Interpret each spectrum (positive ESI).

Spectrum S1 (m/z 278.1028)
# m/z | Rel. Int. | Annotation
70.0662 | 6.2 | C4H8N+
116.0714 | 26.9 | C5H10NO2+ (loss of C9H6O3)
135.0446 | 4.8 | C8H7O2+ (loss of C6H9NO3)
145.0289 | 7.3 | C9H5O2+ (loss of C5H11NO3)
163.0397 | 100.0 | C9H7O3+ (loss of C5H9NO2)
278.1043 | 3.5 | C14H16NO5+ precursor
Annotation: Ion C14H16NO5+, likely [M+H]+ of C14H15NO5; structure open. Confidence 0.91.

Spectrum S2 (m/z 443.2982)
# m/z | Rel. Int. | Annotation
60.0567 | 6.2 | 
69.0709 | 3.2 | C5H9+
70.0661 | 9.9 | C4H8N+
86.0973 | 73.2 | C5H12N+
96.8641 | 2.7 | 
112.0877 | 3.4 | C5H10N3+
115.0873 | 4.5 | C5H11N2O+
116.0713 | 6.6 | C5H10NO2+
128.1076 | 15.0 | C7H14NO+
130.0975 | 2.2 | 
156.1137 | 12.7 | C7H14N3O+
158.0928 | 7.8 | C6H12N3O2+
175.1195 | 23.2 | C6H15N4O2+
271.1773 | 11.5 | C12H23N4O3+ (loss of C8H16N2O2)
443.2990 | 100.0 | C20H39N6O5+ precursor
Annotation: Ion C20H39N6O5+, likely [M+H]+ of C20H38N6O5; structure open. Confidence 0.99.
Ranked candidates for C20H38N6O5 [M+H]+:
Leupeptin acid, CC(=O)NC(CC(C)C)C(=O)NC(CC(C)C)C(=O)NC(CCCN=C(N)N)C(=O)O (0.30)
none of these (0.70)

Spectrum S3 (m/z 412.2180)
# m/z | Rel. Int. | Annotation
57.0346 | 12.8 | C3H5O+
61.0295 | 12.4 | C2H5O2+
69.0345 | 25.1 | C4H5O+
73.0294 | 67.5 | C3H5O2+
85.0293 | 100.0 | C4H5O2+
97.0292 | 64.7 | C5H5O2+
109.0292 | 8.8 | C6H5O2+
115.0396 | 32.2 | C5H7O3+
127.0395 | 40.9 | C6H7O3+
133.0500 | 29.6 | C5H9O4+
145.0500 | 54.1 | C6H9O4+
163.0606 | 14.5 | C6H11O5+
223.0609 | 7.6 | C11H11O5+ (loss of C6H23NO5)
241.0713 | 9.2 | 
259.0821 | 18.1 | 
263.1497 | 14.9 | C12H23O6+ (loss of C5H11NO4)
295.1035 | 17.2 | C11H19O9+ (loss of C6H15NO)
412.2152 | 7.6 | C17H34NO10+ precursor
Annotation: Putatively 3-Hexenylvicianoside (C17H30O10, [M+NH4]+): CCC=CCCOC1OC(COC2OCC(O)C(O)C2O)C(O)C(O)C1O Stereochemistry is not determined.
